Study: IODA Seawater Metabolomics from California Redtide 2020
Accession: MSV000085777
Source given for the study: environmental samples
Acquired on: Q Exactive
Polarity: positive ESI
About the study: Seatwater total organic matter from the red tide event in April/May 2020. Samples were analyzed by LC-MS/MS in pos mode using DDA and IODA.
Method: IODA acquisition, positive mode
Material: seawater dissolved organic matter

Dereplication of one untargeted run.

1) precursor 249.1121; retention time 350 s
strong (>30%): m/z 95.0497 [C6H7O+ loss of C8H10O3], 119.0858 [C9H11+ loss of C5H6O4], 133.1013, 161.0961 [C11H13O+ loss of C3H4O3], 165.0547 [C9H9O3+ loss of C5H8O], 189.0908 [C12H13O2+ loss of C2H4O2], 189.1273, 193.0496 [C10H9O4+ loss of C4H8], 203.1066 [C13H15O2+ loss of CH2O2], 221.1172 [C13H17O3+ loss of CO], 231.1012 [C14H15O3+ loss of H2O], 231.1375, 249.1119 [precursor]
medium (5-30%): m/z 107.0860 [C8H11+ loss of C6H6O4], 109.0652 [C7H9O+ loss of C7H8O3], 135.0806, 137.0599 [C8H9O2+ loss of C6H8O2], 145.1013, 147.0805 [C10H11O+ loss of C4H6O3], 149.0962 [C10H13O+ loss of C4H4O3], 175.1117 [C12H15O+ loss of C2H2O3], 203.1430
Assignment: Composition C14H17O4+; not identified further.

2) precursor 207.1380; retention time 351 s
strong (>30%): m/z 207.1380 [precursor]
medium (5-30%): m/z 93.0704 [C7H9+ loss of C6H10O2], 105.0703 [C8H9+ loss of C5H10O2], 107.0859 [C8H11+ loss of C5H8O2], 119.0858 [C9H11+ loss of C4H8O2], 121.1014, 123.0807 [C8H11O+ loss of C5H8O], 133.0649 [C9H9O+ loss of C4H10O], 133.1013, 143.0856 [C11H11+ loss of C2H8O2], 145.1013, 147.0805 [C10H11O+ loss of C3H8O], 147.1169 [C11H15+ loss of C2H4O2], 149.0962 [C10H13O+ loss of C3H6O], 161.0962 [C11H13O+ loss of C2H6O], 161.1326 [C12H17+ loss of CH2O2], 163.1118 [C11H15O+ loss of C2H4O], 179.1066 [C11H15O2+ loss of C2H4], 189.0546, 189.0910, 189.1274 [C13H17O+ loss of H2O], 193.0496
Assignment: Composition C13H19O2+; not identified further.

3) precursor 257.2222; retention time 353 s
strong (>30%): m/z 156.1383 [C9H18NO+ loss of C5H11NO], 173.1648 [C9H21N2O+ loss of C5H8O], 257.2221 [precursor]
medium (5-30%): m/z 85.0653 [C5H9O+ loss of C9H20N2O], 123.0806 [C8H11O+ loss of C6H18N2O]
weak (<5%): m/z 179.1067
Assignment: C14H29N2O2+; most likely C14H28N2O2 as [M+H]+. No structure assigned.
Ranked candidates for C14H28N2O2 [M+H]+: 3-methyl-N-[4-(3-methylbutanoylamino)butyl]butanamide, CC(C)CC(=O)NCCCCNC(=O)CC(C)C, p=10%; none of these, p=90%

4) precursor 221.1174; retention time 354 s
strong (>30%): m/z 147.0441 [C9H7O2+ loss of C4H10O], 221.1169 [precursor]
medium (5-30%): m/z 85.0290 [C4H5O2+ loss of C9H12O], 91.0547 [C7H7+ loss of C6H10O3], 105.0703 [C8H9+ loss of C5H8O3], 107.0860 [C8H11+ loss of C5H6O3], 119.0858 [C9H11+ loss of C4H6O3], 123.0807 [C8H11O+ loss of C5H6O2], 133.1013, 135.0805, 137.0961 [C9H13O+ loss of C4H4O2], 143.0856 [C11H11+ loss of C2H6O3], 145.1012, 147.0804 [C10H11O+ loss of C3H6O2], 147.1169 [C11H15+ loss of C2H2O3], 157.1013 [C12H13+ loss of CH2O2 + H2O], 161.0960 [C11H13O+ loss of C2H4O2], 163.0754 [C10H11O2+ loss of C3H6O], 163.1118 [C11H15O+ loss of C2H2O2], 175.1118 [C12H15O+ loss of CH2O2], 179.1060 [C11H15O2+ loss of C2H2O], 203.1064 [C13H15O2+ loss of H2O]
Assignment: Composition C13H17O3+; not identified further.
Ranked candidates for C13H16O3 [M+H]+: CC(=O)C=CC12OC1(C)C=CC(=O)C2(C)C, p=13%; none of these, p=87%

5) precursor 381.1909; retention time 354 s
strong (>30%): m/z 191.0704 [C11H11O3+ loss of C9H18O4], 303.1588 [C18H23O4+ loss of C2H6O3], 345.1691 [C20H25O5+ loss of 2 H2O], 363.1791, 381.1915 [precursor]
medium (5-30%): m/z 91.0547 [C7H7+], 93.0704 [C7H9+], 107.0858 [C8H11+], 121.0650 [C8H9O+], 131.0857, 151.0755 [C9H11O2+], 219.1008 [C13H15O3+ loss of C7H14O4], 233.1168 [C14H17O3+ loss of C6H12O4], 252.1466, 257.1535 [C17H21O2+ loss of C3H8O5], 259.1322 [C16H19O3+ loss of C4H10O4], 261.1126 [C15H17O4+ loss of C5H12O3], 261.1485 [C16H21O3+ loss of C4H8O4], 285.1483 [C18H21O3+ loss of C2H8O4], 287.1278 [C17H19O4+ loss of C3H10O3], 293.1393 [C16H21O5+ loss of C4H8O2], 327.1581
Assignment: C20H29O7+; most likely C20H28O7 as [M+H]+. No structure assigned.

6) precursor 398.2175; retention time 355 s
strong (>30%): m/z 303.1584 [C18H23O4+ loss of C2H9NO3], 345.1696 [C20H25O5+ loss of 2 H2O + NH3], 363.1806 [C20H27O6+ loss of H2O + NH3]
medium (5-30%): m/z 120.0794, 180.1021 [C10H14NO2+], 191.0702 [C11H11O3+], 233.1171 [C14H17O3+ loss of C6H15NO4], 257.1525, 259.1330, 261.1113, 261.1475, 285.1476, 287.1279 [C17H19O4+ loss of C3H13NO3], 299.1635 [C19H23O3+ loss of CH9NO4], 303.1226 [C17H19O5+ loss of C3H13NO2], 317.1379 [C18H21O5+ loss of C2H11NO2], 317.1744 [C19H25O4+ loss of CH7NO3], 327.1590 [C20H23O4+ loss of H9NO3], 335.1485 [C18H23O6+ loss of C2H9NO], 345.1334, 363.1421, 381.1541
Assignment: C20H32NO7+; most likely C20H28O7 as [M+NH4]+. No structure assigned.

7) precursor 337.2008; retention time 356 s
strong (>30%): m/z 137.0598 [C8H9O2+], 165.0911 [C10H13O2+ loss of C9H16O3], 175.1117 [C12H15O+ loss of C7H14O4], 193.1223 [C12H17O2+ loss of C7H12O3], 337.1997 [precursor]
medium (5-30%): m/z 93.0704 [C7H9+], 95.0496 [C6H7O+], 101.0601 [C5H9O2+], 109.0651 [C7H9O+], 119.0858 [C9H11+], 123.0806 [C8H11O+], 129.0548 [C6H9O3+], 133.1012, 137.0959 [C9H13O+], 147.0806 [C10H11O+ loss of C9H18O4], 245.1194, 259.1325 [C16H19O3+ loss of C3H10O2], 263.1273 [C15H19O4+ loss of C4H10O], 273.1483 [C17H21O3+ loss of C2H8O2], 301.1431, 319.1535, 319.1901 [C19H27O4+ loss of H2O]
Assignment: Tentative composition C19H29O5+.

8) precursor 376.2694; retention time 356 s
strong (>30%): m/z 90.0555 [C3H8NO2+]
medium (5-30%): m/z 81.0705 [C6H9+], 93.0703 [C7H9+], 95.0860 [C7H11+], 109.1015 [C8H13+], 121.1014, 135.1168 [C10H15+], 215.1794 [C16H23+ loss of C3H15NO6], 233.1898 [C16H25O+ loss of C3H13NO5], 251.2004 [C16H27O2+ loss of C3H11NO4], 280.2270 [C17H30NO2+ loss of C2H8O4], 308.2218 [C18H30NO3+ loss of CH8O3], 322.2375 [C19H32NO3+ loss of 3 H2O], 340.2481 [C19H34NO4+ loss of 2 H2O]
weak (<5%): m/z 107.0859 [C8H11+], 149.1325 [C11H17+]
Assignment: C19H38NO6+; most likely C19H37NO6 as [M+H]+. No structure assigned. Class: Carboxylic acids and derivatives.

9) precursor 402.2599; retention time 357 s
strong (>30%): m/z 86.0970 [C5H12N+], 146.1176 [C7H16NO2+], 211.1441 [C11H19N2O2+ loss of C8H17NO4], 229.1546 [C11H21N2O3+ loss of C8H15NO3], 239.1390 [C12H19N2O3+ loss of C7H17NO3]
medium (5-30%): m/z 84.0450 [C4H6NO+], 98.0605 [C5H8NO+], 116.0709 [C5H10NO2+], 129.0658 [C5H9N2O2+], 141.0656 [C6H9N2O2+], 152.1069 [C9H14NO+], 184.1333 [C10H18NO2+], 197.1286 [C10H17N2O2+], 257.1495 [C12H21N2O4+ loss of C7H15NO2], 259.2015 [C13H27N2O3+ loss of C6H9NO3], 271.1663 [C13H23N2O4+ loss of C6H13NO2], 384.2511
weak (<5%): m/z 225.1243 [C11H17N2O3+ loss of C8H19NO3]
Assignment: C19H36N3O6+; most likely C19H35N3O6 as [M+H]+. No structure assigned. Class: Polypeptides.

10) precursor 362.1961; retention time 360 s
strong (>30%): m/z 91.0547 [C7H7+], 92.0581, 105.0702 [C8H9+], 107.0858 [C8H11+], 109.0651 [C7H9O+], 129.0700 [C10H9+], 131.0856, 132.0891, 144.0656, 224.1514, 269.1736, 303.1585 [C18H23O4+ loss of C2H5NO], 315.0643, 345.1735, 345.1866
medium (5-30%): m/z 81.0705 [C6H9+], 93.0704 [C7H9+], 112.0396, 130.0732, 133.1013, 159.0804 [C11H11O+], 252.1466
Assignment: Composition C20H28NO5+; not identified further.

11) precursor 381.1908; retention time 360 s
strong (>30%): m/z 191.0703 [C11H11O3+ loss of C9H18O4], 303.1589 [C18H23O4+ loss of C2H6O3], 345.1696 [C20H25O5+ loss of 2 H2O], 363.1803 [C20H27O6+ loss of H2O]
medium (5-30%): m/z 83.0861 [C6H11+], 107.0859 [C8H11+], 109.0651 [C7H9O+], 119.0857 [C9H11+], 149.0597 [C9H9O2+], 151.0753 [C9H11O2+], 175.0752 [C11H11O2+], 219.1009 [C13H15O3+ loss of C7H14O4], 233.1167 [C14H17O3+ loss of C6H12O4], 245.1163, 257.1536 [C17H21O2+ loss of C3H8O5], 259.1324 [C16H19O3+ loss of C4H10O4], 261.1120 [C15H17O4+ loss of C5H12O3], 261.1483 [C16H21O3+ loss of C4H8O4], 285.1479 [C18H21O3+ loss of C2H8O4], 287.1277 [C17H19O4+ loss of C3H10O3], 327.1588 [C20H23O4+ loss of 3 H2O], 381.1931 [precursor]
Assignment: C20H29O7+; most likely C20H28O7 as [M+H]+. No structure assigned.

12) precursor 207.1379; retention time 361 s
strong (>30%): m/z 105.0702 [C8H9+ loss of C5H10O2], 119.0858 [C9H11+ loss of C4H8O2], 123.0806 [C8H11O+ loss of C5H8O], 147.0805 [C10H11O+ loss of C3H8O], 161.0961 [C11H13O+ loss of C2H6O], 189.1273 [C13H17O+ loss of H2O], 207.1378 [precursor]
medium (5-30%): m/z 91.0547 [C7H7+ loss of C6H12O2], 95.0860 [C7H11+ loss of C6H8O2], 107.0859 [C8H11+ loss of C5H8O2], 109.0651 [C7H9O+ loss of C6H10O], 121.1014, 133.0648 [C9H9O+ loss of C4H10O], 133.1012, 143.0855 [C11H11+ loss of C2H8O2], 147.0442, 147.1168 [C11H15+ loss of C2H4O2], 149.0961 [C10H13O+ loss of C3H6O], 161.1324 [C12H17+ loss of CH2O2], 163.1117 [C11H15O+ loss of C2H4O], 179.1065 [C11H15O2+ loss of C2H4], 189.0910
Assignment: Composition C13H19O2+; not identified further.

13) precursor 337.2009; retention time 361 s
strong (>30%): m/z 137.0598 [C8H9O2+], 175.1118 [C12H15O+ loss of C7H14O4], 193.1223 [C12H17O2+ loss of C7H12O3], 337.2001 [precursor]
medium (5-30%): m/z 81.0705 [C6H9+], 101.0601 [C5H9O2+], 109.0651 [C7H9O+], 119.0859 [C9H11+], 123.0807 [C8H11O+], 129.0548 [C6H9O3+], 133.1012, 135.0805, 139.0753 [C8H11O2+ loss of C11H18O3], 157.1011 [C12H13+ loss of C7H16O5], 165.0910 [C10H13O2+ loss of C9H16O3], 245.1191, 259.1324 [C16H19O3+ loss of C3H10O2], 263.1277 [C15H19O4+ loss of C4H10O], 273.1483 [C17H21O3+ loss of C2H8O2], 301.1429, 319.1541, 319.1901 [C19H27O4+ loss of H2O]
Assignment: Tentative composition C19H29O5+.

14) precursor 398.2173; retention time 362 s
strong (>30%): m/z 120.0810, 303.1585 [C18H23O4+ loss of C2H9NO3], 345.1696 [C20H25O5+ loss of 2 H2O + NH3], 363.1808 [C20H27O6+ loss of H2O + NH3]
medium (5-30%): m/z 131.0704 [C6H11O3+], 180.1019 [C10H14NO2+], 191.0704 [C11H11O3+], 191.1195, 257.1540 [C17H21O2+ loss of C3H11NO5], 259.1330, 261.1489 [C16H21O3+ loss of C4H11NO4], 285.1490 [C18H21O3+ loss of C2H11NO4], 287.1280 [C17H19O4+ loss of C3H13NO3], 299.1642 [C19H23O3+ loss of CH9NO4], 305.1383 [C17H21O5+ loss of C3H11NO2], 317.1386 [C18H21O5+ loss of C2H11NO2], 317.1754 [C19H25O4+ loss of CH7NO3], 327.1586 [C20H23O4+ loss of H9NO3], 335.1491 [C18H23O6+ loss of C2H9NO], 363.1424, 381.1541, 381.1925
Assignment: Composition C20H32NO7+; not identified further.

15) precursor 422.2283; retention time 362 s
strong (>30%): m/z 86.0970 [C5H12N+], 120.0811 [C8H10N+], 136.0758 [C8H10NO+], 180.1020 [C10H14NO2+], 215.1391 [C10H19N2O3+]
medium (5-30%): m/z 102.0554 [C4H8NO2+], 141.1021 [C7H13N2O+], 146.1176 [C7H16NO2+], 170.1176 [C9H16NO2+], 183.1132 [C9H15N2O2+], 217.0975 [C12H13N2O2+], 243.1342 [C11H19N2O4+ loss of C10H13NO2], 249.1234 [C13H17N2O3+ loss of C8H15NO3], 249.1595 [C14H21N2O2+ loss of C7H11NO4], 277.1182 [C14H17N2O4+ loss of C7H15NO2], 277.1542 [C15H21N2O3+ loss of C6H11NO3], 390.1375
weak (<5%): m/z 121.0650 [C8H9O+], 275.1597 [C12H23N2O5+ loss of C9H9NO], 387.1372, 405.1468
Assignment: C21H32N3O6+; most likely C21H31N3O6 as [M+H]+. No structure assigned. Class: Polypeptides.

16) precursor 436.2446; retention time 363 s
strong (>30%): m/z 86.0970 [C5H12N+], 116.0709 [C5H10NO2+], 120.0811 [C8H10N+], 180.1019 [C10H14NO2+], 211.1441 [C11H19N2O2+], 229.1547 [C11H21N2O3+]
medium (5-30%): m/z 84.0450 [C4H6NO+], 98.0605 [C5H8NO+], 129.0661 [C5H9N2O2+], 143.0812 [C6H11N2O2+], 152.1071 [C9H14NO+], 184.1334 [C10H18NO2+], 196.1335 [C11H18NO2+], 197.1286 [C10H17N2O2+], 203.1066 [C13H15O2+], 239.1391 [C12H19N2O3+ loss of C10H15NO3], 257.1496 [C12H21N2O4+ loss of C10H13NO2], 293.1858 [C16H25N2O3+ loss of C6H9NO3], 305.1497 [C16H21N2O4+ loss of C6H13NO2], 311.1642 [C20H23O3+ loss of C2H11N3O3], 329.1747 [C20H25O4+ loss of C2H9N3O2], 401.1563
Assignment: C22H34N3O6+; most likely C22H33N3O6 as [M+H]+. No structure assigned. Class: Polypeptides.

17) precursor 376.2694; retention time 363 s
strong (>30%): m/z 90.0555 [C3H8NO2+]
medium (5-30%): m/z 79.0549 [C6H7+], 81.0706 [C6H9+], 86.0971 [C5H12N+], 93.0704 [C7H9+], 95.0860 [C7H11+], 107.0859 [C8H11+], 109.0651 [C7H9O+], 109.1015 [C8H13+], 119.0858 [C9H11+], 120.0811 [C8H10N+], 121.1015, 133.1013, 135.1169 [C10H15+], 145.1013, 215.1795 [C16H23+ loss of C3H15NO6], 233.1899 [C16H25O+ loss of C3H13NO5], 251.2005 [C16H27O2+ loss of C3H11NO4], 280.2272 [C17H30NO2+ loss of C2H8O4], 308.2219 [C18H30NO3+ loss of CH8O3], 322.2379 [C19H32NO3+ loss of 3 H2O], 340.2485 [C19H34NO4+ loss of 2 H2O]
Assignment: C19H38NO6+; most likely C19H37NO6 as [M+H]+. No structure assigned. Class: Carboxylic acids and derivatives.

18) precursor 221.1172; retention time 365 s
strong (>30%): m/z 161.0960 [C11H13O+ loss of C2H4O2], 221.1169 [precursor]
medium (5-30%): m/z 85.0290, 93.0704 [C7H9+ loss of C6H8O3], 95.0860 [C7H11+ loss of C6H6O3], 97.0652 [C6H9O+ loss of C7H8O2], 105.0702 [C8H9+ loss of C5H8O3], 119.0858 [C9H11+ loss of C4H6O3], 121.0650 [C8H9O+ loss of C5H8O2], 133.1012, 135.0805, 137.0963, 147.0441, 147.0805 [C10H11O+ loss of C3H6O2], 147.1169 [C11H15+ loss of C2H2O3], 163.0754 [C10H11O2+ loss of C3H6O], 163.1117 [C11H15O+ loss of C2H2O2], 175.1117 [C12H15O+ loss of CH2O2], 179.1060 [C11H15O2+ loss of C2H2O], 193.1222 [C12H17O2+ loss of CO], 203.0703, 203.1066 [C13H15O2+ loss of H2O]
Assignment: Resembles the [M+H-2H2O]+ spectrum of Dihydroartemisinin (CC1CCC2C(C)C(O)OC3OC4(C)CCC1C32OO4, m/z 249.1485); the precursor differs by -C2H4. Ion formula C13H17O3+. The formula is firmer than the structure.

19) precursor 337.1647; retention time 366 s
strong (>30%): m/z 137.0597 [C8H9O2+], 175.1117 [C12H15O+ loss of C6H10O5], 193.1223 [C12H17O2+ loss of C6H8O4]
medium (5-30%): m/z 81.0704 [C6H9+], 107.0859 [C8H11+], 109.0651 [C7H9O+], 119.0858 [C9H11+], 123.0806 [C8H11O+], 133.1011, 135.0804, 139.0754 [C8H11O2+ loss of C10H14O4], 157.1009 [C12H13+ loss of C6H12O6], 165.0911 [C10H13O2+ loss of C8H12O4], 259.1330 [C16H19O3+ loss of C2H6O3], 263.1276 [C15H19O4+ loss of C3H6O2], 273.1479 [C17H21O3+ loss of CH2O2 + H2O], 277.1433 [C16H21O4+ loss of C2H4O2], 301.1429 [C18H21O4+ loss of 2 H2O], 301.1792, 319.1542 [C18H23O5+ loss of H2O], 319.1902, 337.1621 [precursor]
Assignment: C18H25O6+; most likely C18H24O6 as [M+H]+. No structure assigned.

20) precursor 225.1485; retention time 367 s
strong (>30%): m/z 109.1014 [C8H13+ loss of C5H8O3], 123.0806 [C8H11O+ loss of C5H10O2]
medium (5-30%): m/z 81.0705 [C6H9+ loss of C7H12O3], 85.0289 [C4H5O2+ loss of C9H16O], 95.0860 [C7H11+ loss of C6H10O3], 99.0445 [C5H7O2+ loss of C8H14O], 105.0702 [C8H9+ loss of C5H12O3], 107.0858 [C8H11+ loss of C5H10O3], 119.0857 [C9H11+ loss of C4H10O3], 121.1013, 123.1168 [C9H15+ loss of C4H6O3], 137.0961 [C9H13O+ loss of C4H8O2], 147.0804 [C10H11O+ loss of C3H10O2], 147.1167 [C11H15+ loss of C2H6O3], 149.0961 [C10H13O+ loss of C3H8O2], 165.0910 [C10H13O2+ loss of C3H8O], 167.1066 [C10H15O2+ loss of C3H6O], 179.1429 [C12H19O+ loss of CH2O2], 189.1273 [C13H17O+ loss of 2 H2O], 193.0859, 207.1378 [C13H19O2+ loss of H2O], 225.1479 [precursor]
Assignment: C13H21O3+; most likely C13H20O3 as [M+H]+. No structure assigned.
